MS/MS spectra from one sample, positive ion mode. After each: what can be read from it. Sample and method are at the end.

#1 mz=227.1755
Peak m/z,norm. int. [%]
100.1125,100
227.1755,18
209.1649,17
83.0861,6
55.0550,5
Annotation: Composition C12H23N2O2+; not identified further. Possibly formed in the source. (p = 1.00). Retention 199 s.
Assigned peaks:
m/z 55.0550 C4H7+ (C8H16N2O2 lost)
m/z 83.0861 C6H11+ (C6H12N2O2 lost)
m/z 100.1125 C6H14N+ (C6H9NO2 lost)
m/z 209.1649 C12H21N2O+ (H2O lost)
m/z 227.1755 C12H23N2O2+ (precursor)

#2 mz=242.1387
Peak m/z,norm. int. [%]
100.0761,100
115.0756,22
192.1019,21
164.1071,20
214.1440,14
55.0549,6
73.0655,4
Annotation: Composition C12H20NO4+; not identified further. (p = 1.00). Retention 207 s.
Assigned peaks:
m/z 55.0549 C4H7+ (C8H13NO4 lost)
m/z 73.0655 C4H9O+ (C8H11NO3 lost)
m/z 100.0761 C5H10NO+ (C7H10O3 lost)
m/z 115.0756 C6H11O2+ (C6H9NO2 lost)
m/z 164.1071 C10H14NO+ (C2H6O3 lost)
m/z 192.1019 C11H14NO2+ (CH6O2 lost)
m/z 214.1440 C11H20NO3+ (CO lost)

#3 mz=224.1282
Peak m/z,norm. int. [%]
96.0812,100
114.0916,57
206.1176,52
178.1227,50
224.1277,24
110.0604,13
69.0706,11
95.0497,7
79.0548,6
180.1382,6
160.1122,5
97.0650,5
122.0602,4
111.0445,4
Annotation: Composition C12H18NO3+; not identified further. (p = 1.00). Retention 206 s.
Assigned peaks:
m/z 69.0706 C5H9+ (C7H9NO3 lost)
m/z 79.0548 C6H7+ (C6H11NO3 lost)
m/z 95.0497 C6H7O+ (C6H11NO2 lost)
m/z 96.0812 C6H10N+ (C6H8O3 lost)
m/z 97.0650 C6H9O+ (C6H9NO2 lost)
m/z 110.0604 C6H8NO+ (C6H10O2 lost)
m/z 111.0445 C6H7O2+ (C6H11NO lost)
m/z 114.0916 C6H12NO+ (C6H6O2 lost)
m/z 122.0602 C7H8NO+ (C5H10O2 lost)
m/z 160.1122 C11H14N+ (CH2O2 + H2O lost)
m/z 178.1227 C11H16NO+ (CH2O2 lost)
m/z 180.1382 C11H18NO+ (CO2 lost)
m/z 206.1176 C12H16NO2+ (H2O lost)
m/z 224.1277 C12H18NO3+ (precursor)

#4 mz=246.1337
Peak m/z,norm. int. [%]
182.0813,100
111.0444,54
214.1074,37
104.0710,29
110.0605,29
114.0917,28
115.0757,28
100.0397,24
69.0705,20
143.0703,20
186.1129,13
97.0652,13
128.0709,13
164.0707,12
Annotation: C11H20NO5+; most likely C11H19NO5 as [M+H]+. No structure assigned. (p = 0.98). Retention 208 s.
Assigned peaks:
m/z 69.0705 C5H9+ (C6H11NO5 lost)
m/z 97.0652 C6H9O+ (C5H11NO4 lost)
m/z 100.0397 C4H6NO2+ (C7H14O3 lost)
m/z 104.0710 C4H10NO2+ (C7H10O3 lost)
m/z 110.0605 C6H8NO+ (C5H12O4 lost)
m/z 111.0444 C6H7O2+ (C5H13NO3 lost)
m/z 114.0917 C6H12NO+ (C5H8O4 lost)
m/z 115.0757 C6H11O2+ (C5H9NO3 lost)
m/z 128.0709 C6H10NO2+ (C5H10O3 lost)
m/z 143.0703 C7H11O3+ (C4H9NO2 lost)
m/z 164.0707 C9H10NO2+ (C2H10O3 lost)
m/z 182.0813 C9H12NO3+ (C2H8O2 lost)
m/z 186.1129 C9H16NO3+ (C2H4O2 lost)
m/z 214.1074 C10H16NO4+ (CH4O lost)

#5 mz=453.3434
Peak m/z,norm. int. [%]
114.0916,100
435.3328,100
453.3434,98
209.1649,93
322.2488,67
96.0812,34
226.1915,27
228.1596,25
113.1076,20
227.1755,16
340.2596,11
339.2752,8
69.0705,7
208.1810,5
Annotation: Composition C24H45N4O4+; not identified further. (p = 0.99). Retention 227 s.
Assigned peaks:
m/z 69.0705 C5H9+
m/z 96.0812 C6H10N+
m/z 113.1076 C6H13N2+
m/z 114.0916 C6H12NO+
m/z 208.1810 C12H22N3+
m/z 209.1649 C12H21N2O+
m/z 226.1915 C12H24N3O+
m/z 227.1755 C12H23N2O2+
m/z 228.1596 C12H22NO3+
m/z 453.3434 C24H45N4O4+ (precursor)

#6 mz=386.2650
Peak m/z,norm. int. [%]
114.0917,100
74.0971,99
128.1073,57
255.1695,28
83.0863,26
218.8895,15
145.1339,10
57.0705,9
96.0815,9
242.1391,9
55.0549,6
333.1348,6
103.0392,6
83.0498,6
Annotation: C19H36N3O5+; most likely C19H35N3O5 as [M+H]+. No structure assigned. (p = 0.95). Retention 231 s.
Assigned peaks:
m/z 55.0549 C4H7+
m/z 57.0705 C4H9+
m/z 74.0971 C4H12N+
m/z 83.0498 C5H7O+
m/z 83.0863 C6H11+
m/z 96.0815 C6H10N+
m/z 103.0392 C4H7O3+
m/z 114.0917 C6H12NO+
m/z 128.1073 C7H14NO+
m/z 145.1339 C7H17N2O+
m/z 242.1391 C12H20NO4+ (C7H16N2O lost)

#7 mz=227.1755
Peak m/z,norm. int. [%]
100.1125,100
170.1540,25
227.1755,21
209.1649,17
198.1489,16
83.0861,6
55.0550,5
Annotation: Composition C12H23N2O2+; not identified further. (p = 0.99). Retention 235 s.
Assigned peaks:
m/z 55.0550 C4H7+ (C8H16N2O2 lost)
m/z 83.0861 C6H11+ (C6H12N2O2 lost)
m/z 100.1125 C6H14N+ (C6H9NO2 lost)
m/z 170.1540 C10H20NO+ (C2H3NO lost)
m/z 198.1489 C11H20NO2+ (CH3N lost)
m/z 209.1649 C12H21N2O+ (H2O lost)
m/z 227.1755 C12H23N2O2+ (precursor)

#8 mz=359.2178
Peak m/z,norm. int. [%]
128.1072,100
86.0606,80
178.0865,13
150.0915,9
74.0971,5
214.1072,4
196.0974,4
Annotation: C17H31N2O6+; most likely C17H30N2O6 as [M+H]+. No structure assigned. (p = 0.99). Retention 220 s.
Assigned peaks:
m/z 74.0971 C4H12N+
m/z 86.0606 C4H8NO+
m/z 128.1072 C7H14NO+
m/z 150.0915 C9H12NO+
m/z 178.0865 C10H12NO2+ (C7H19NO4 lost)
m/z 196.0974 C10H14NO3+ (C7H17NO3 lost)
m/z 214.1072 C10H16NO4+ (C7H15NO2 lost)

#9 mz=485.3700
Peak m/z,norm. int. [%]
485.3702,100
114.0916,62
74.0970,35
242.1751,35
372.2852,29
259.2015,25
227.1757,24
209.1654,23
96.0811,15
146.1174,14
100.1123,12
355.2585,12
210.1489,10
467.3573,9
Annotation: C25H49N4O5+; most likely C25H48N4O5 as [M+H]+. No structure assigned. Class: Carboxylic acids and derivatives. (p = 0.96). Retention 216 s.
Assigned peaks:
m/z 74.0970 C4H12N+
m/z 96.0811 C6H10N+
m/z 100.1123 C6H14N+
m/z 114.0916 C6H12NO+
m/z 146.1174 C7H16NO2+
m/z 209.1654 C12H21N2O+
m/z 210.1489 C12H20NO2+
m/z 227.1757 C12H23N2O2+
m/z 242.1751 C13H24NO3+
m/z 259.2015 C13H27N2O3+
m/z 485.3702 C25H49N4O5+ (precursor)
Structure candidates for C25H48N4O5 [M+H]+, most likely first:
COC(=O)CCCCCNC(=O)CCCCCNC(=O)CCCCCNC(=O)CCCCCN (in silico), p=0.21
something else, p=0.79

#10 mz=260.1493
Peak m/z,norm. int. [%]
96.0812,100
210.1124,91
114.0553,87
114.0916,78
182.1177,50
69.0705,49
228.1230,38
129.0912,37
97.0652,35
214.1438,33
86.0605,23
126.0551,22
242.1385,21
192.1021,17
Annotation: C12H22NO5+; most likely C12H21NO5 as [M+H]+. No structure assigned. Class: Fatty Acyls. (p = 1.00). Retention 226 s.
Assigned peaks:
m/z 69.0705 C5H9+ (C7H13NO5 lost)
m/z 86.0605 C4H8NO+ (C8H14O4 lost)
m/z 96.0812 C6H10N+ (C6H12O5 lost)
m/z 97.0652 C6H9O+ (C6H13NO4 lost)
m/z 114.0553 C5H8NO2+ (C7H14O3 lost)
m/z 114.0916 C6H12NO+ (C6H10O4 lost)
m/z 126.0551 C6H8NO2+ (C6H14O3 lost)
m/z 129.0912 C7H13O2+ (C5H9NO3 lost)
m/z 182.1177 C10H16NO2+ (C2H6O3 lost)
m/z 192.1021 C11H14NO2+ (CH8O3 lost)
m/z 210.1124 C11H16NO3+ (CH6O2 lost)
m/z 214.1438 C11H20NO3+ (CH2O2 lost)
m/z 228.1230 C11H18NO4+ (CH4O lost)
Structure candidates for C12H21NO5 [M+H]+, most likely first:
COC(=O)CCCCCNC(=O)CCCC(=O)O (in silico), p=0.15
6-(5-carboxypentylamino)-6-oxohexanoic acid, O=C(O)CCCCCNC(=O)CCCCC(=O)O, p=0.05
something else, p=0.80

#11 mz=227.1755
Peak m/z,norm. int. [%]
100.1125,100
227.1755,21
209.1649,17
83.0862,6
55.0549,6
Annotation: Composition C12H23N2O2+; not identified further. (p = 1.00). Retention 223 s.
Assigned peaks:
m/z 55.0549 C4H7+ (C8H16N2O2 lost)
m/z 83.0862 C6H11+ (C6H12N2O2 lost)
m/z 100.1125 C6H14N+ (C6H9NO2 lost)
m/z 209.1649 C12H21N2O+ (H2O lost)
m/z 227.1755 C12H23N2O2+ (precursor)

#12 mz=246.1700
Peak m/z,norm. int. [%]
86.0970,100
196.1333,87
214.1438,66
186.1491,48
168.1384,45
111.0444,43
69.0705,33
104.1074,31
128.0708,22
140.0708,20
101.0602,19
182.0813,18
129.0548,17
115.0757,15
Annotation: Composition C12H24NO4+; not identified further. (p = 1.00). Retention 202 s.
Assigned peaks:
m/z 69.0705 C5H9+ (C7H15NO4 lost)
m/z 86.0970 C5H12N+ (C7H12O4 lost)
m/z 101.0602 C5H9O2+ (C7H15NO2 lost)
m/z 104.1074 C5H14NO+ (C7H10O3 lost)
m/z 111.0444 C6H7O2+ (C6H17NO2 lost)
m/z 115.0757 C6H11O2+ (C6H13NO2 lost)
m/z 128.0708 C6H10NO2+ (C6H14O2 lost)
m/z 129.0548 C6H9O3+ (C6H15NO lost)
m/z 168.1384 C10H18NO+ (C2H6O3 lost)
m/z 186.1491 C10H20NO2+ (C2H4O2 lost)
m/z 196.1333 C11H18NO2+ (CH6O2 lost)
m/z 214.1438 C11H20NO3+ (CH4O lost)

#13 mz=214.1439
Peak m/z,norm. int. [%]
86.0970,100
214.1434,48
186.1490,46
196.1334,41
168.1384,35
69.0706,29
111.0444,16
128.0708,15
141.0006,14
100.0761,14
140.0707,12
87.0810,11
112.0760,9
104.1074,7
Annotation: Composition C11H20NO3+; not identified further. (p = 1.00). Retention 203 s.
Assigned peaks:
m/z 69.0706 C5H9+ (C6H11NO3 lost)
m/z 86.0970 C5H12N+ (C6H8O3 lost)
m/z 87.0810 C5H11O+ (C6H9NO2 lost)
m/z 100.0761 C5H10NO+ (C6H10O2 lost)
m/z 104.1074 C5H14NO+ (C6H6O2 lost)
m/z 111.0444 C6H7O2+ (C5H13NO lost)
m/z 112.0760 C6H10NO+ (C5H10O2 lost)
m/z 128.0708 C6H10NO2+ (C5H10O lost)
m/z 140.0707 C7H10NO2+ (C4H10O lost)
m/z 168.1384 C10H18NO+ (CH2O2 lost)
m/z 186.1490 C10H20NO2+ (CO lost)
m/z 196.1334 C11H18NO2+ (H2O lost)
m/z 214.1434 C11H20NO3+ (precursor)

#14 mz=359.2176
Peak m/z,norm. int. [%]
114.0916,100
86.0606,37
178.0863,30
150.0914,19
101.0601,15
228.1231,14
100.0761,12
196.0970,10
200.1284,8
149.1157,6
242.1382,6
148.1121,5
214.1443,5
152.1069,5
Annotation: C17H31N2O6+; most likely C17H30N2O6 as [M+H]+. No structure assigned. Class: Carboxylic acids and derivatives. (p = 0.96). Retention 228 s.
Assigned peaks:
m/z 86.0606 C4H8NO+
m/z 100.0761 C5H10NO+
m/z 101.0601 C5H9O2+
m/z 114.0916 C6H12NO+
m/z 148.1121 C10H14N+
m/z 150.0914 C9H12NO+
m/z 152.1069 C9H14NO+
m/z 178.0863 C10H12NO2+ (C7H19NO4 lost)
m/z 196.0970 C10H14NO3+ (C7H17NO3 lost)
m/z 200.1284 C10H18NO3+ (C7H13NO3 lost)
m/z 214.1443 C11H20NO3+ (C6H11NO3 lost)
m/z 228.1231 C11H18NO4+ (C6H13NO2 lost)

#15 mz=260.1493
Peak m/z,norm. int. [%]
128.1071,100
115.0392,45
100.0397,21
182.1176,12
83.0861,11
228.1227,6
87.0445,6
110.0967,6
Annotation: C12H22NO5+; most likely C12H21NO5 as [M+H]+. No structure assigned. (p = 0.99). Retention 231 s.
Assigned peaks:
m/z 83.0861 C6H11+ (C6H11NO5 lost)
m/z 87.0445 C4H7O2+ (C8H15NO3 lost)
m/z 100.0397 C4H6NO2+ (C8H16O3 lost)
m/z 110.0967 C7H12N+ (C5H10O5 lost)
m/z 115.0392 C5H7O3+ (C7H15NO2 lost)
m/z 128.1071 C7H14NO+ (C5H8O4 lost)
m/z 182.1176 C10H16NO2+ (C2H6O3 lost)

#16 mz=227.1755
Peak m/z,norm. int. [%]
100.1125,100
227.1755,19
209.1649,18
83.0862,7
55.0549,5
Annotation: Composition C12H23N2O2+; not identified further. (p = 1.00). Retention 205 s.
Assigned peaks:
m/z 55.0549 C4H7+ (C8H16N2O2 lost)
m/z 83.0862 C6H11+ (C6H12N2O2 lost)
m/z 100.1125 C6H14N+ (C6H9NO2 lost)
m/z 209.1649 C12H21N2O+ (H2O lost)
m/z 227.1755 C12H23N2O2+ (precursor)

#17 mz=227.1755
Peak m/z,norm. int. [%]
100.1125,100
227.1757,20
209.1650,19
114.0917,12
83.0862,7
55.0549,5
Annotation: Composition C12H23N2O2+; not identified further. Possibly formed in the source. (p = 1.00). Retention 229 s.
Assigned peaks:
m/z 55.0549 C4H7+ (C8H16N2O2 lost)
m/z 83.0862 C6H11+ (C6H12N2O2 lost)
m/z 100.1125 C6H14N+ (C6H9NO2 lost)
m/z 114.0917 C6H12NO+ (C6H11NO lost)
m/z 209.1650 C12H21N2O+ (H2O lost)
m/z 227.1757 C12H23N2O2+ (precursor)

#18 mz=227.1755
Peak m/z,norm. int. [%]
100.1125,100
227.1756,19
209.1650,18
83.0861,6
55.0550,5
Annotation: Composition C12H23N2O2+; not identified further. (p = 1.00). Retention 216 s.
Assigned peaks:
m/z 55.0550 C4H7+ (C8H16N2O2 lost)
m/z 83.0861 C6H11+ (C6H12N2O2 lost)
m/z 100.1125 C6H14N+ (C6H9NO2 lost)
m/z 209.1650 C12H21N2O+ (H2O lost)
m/z 227.1756 C12H23N2O2+ (precursor)

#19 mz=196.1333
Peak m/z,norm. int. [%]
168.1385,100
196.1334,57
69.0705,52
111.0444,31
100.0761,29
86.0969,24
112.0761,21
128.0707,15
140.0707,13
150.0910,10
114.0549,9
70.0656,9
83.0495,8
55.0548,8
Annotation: Composition C11H18NO2+; not identified further. (p = 1.00) May be an in-source fragment of scan 13. Retention 204 s.
Assigned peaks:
m/z 55.0548 C4H7+ (C7H11NO2 lost)
m/z 69.0705 C5H9+ (C6H9NO2 lost)
m/z 70.0656 C4H8N+ (C7H10O2 lost)
m/z 83.0495 C5H7O+ (C6H11NO lost)
m/z 86.0969 C5H12N+ (C6H6O2 lost)
m/z 100.0761 C5H10NO+ (C6H8O lost)
m/z 111.0444 C6H7O2+ (C5H11N lost)
m/z 112.0761 C6H10NO+ (C5H8O lost)
m/z 114.0549 C5H8NO2+ (C6H10 lost)
m/z 128.0707 C6H10NO2+ (C5H8 lost)
m/z 140.0707 C7H10NO2+ (C4H8 lost)
m/z 150.0910 C9H12NO+ (C2H6O lost)
m/z 168.1385 C10H18NO+ (CO lost)
m/z 196.1334 C11H18NO2+ (precursor)

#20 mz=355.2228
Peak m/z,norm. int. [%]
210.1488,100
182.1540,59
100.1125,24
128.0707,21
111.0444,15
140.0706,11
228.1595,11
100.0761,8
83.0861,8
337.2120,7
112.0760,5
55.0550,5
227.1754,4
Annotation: Composition C18H31N2O5+; not identified further. (p = 0.99). Retention 222 s.
Assigned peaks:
m/z 55.0550 C4H7+
m/z 83.0861 C6H11+
m/z 100.0761 C5H10NO+
m/z 100.1125 C6H14N+
m/z 111.0444 C6H7O2+
m/z 112.0760 C6H10NO+
m/z 128.0707 C6H10NO2+
m/z 140.0706 C7H10NO2+
m/z 182.1540 C11H20NO+ (C7H11NO4 lost)
m/z 210.1488 C12H20NO2+ (C6H11NO3 lost)
m/z 227.1754 C12H23N2O2+ (C6H8O3 lost)
m/z 228.1595 C12H22NO3+ (C6H9NO2 lost)
Structure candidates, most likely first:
O=C(O)CCCCC(=O)NCCCCCCNC(=O)CCCCC(=O)O as [M+H-H2O]+, p=0.16
O=C1CCCCC(=O)OC(=O)CCCCC(=O)NCCCCCCN1 as [M+H]+ (in silico), p=0.05
something else, p=0.79

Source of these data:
Source given for the study: environmental samples
MS platform: Q Exactive HF
Study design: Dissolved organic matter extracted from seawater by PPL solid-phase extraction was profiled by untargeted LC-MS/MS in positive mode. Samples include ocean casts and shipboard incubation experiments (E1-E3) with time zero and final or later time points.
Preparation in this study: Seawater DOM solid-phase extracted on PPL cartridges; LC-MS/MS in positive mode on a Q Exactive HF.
Extract: PPL solid-phase extraction
Setting: incubation experiment E2
Method: LC-MS/MS positive mode, Q Exactive HF
Material: seawater dissolved organic matter
Title: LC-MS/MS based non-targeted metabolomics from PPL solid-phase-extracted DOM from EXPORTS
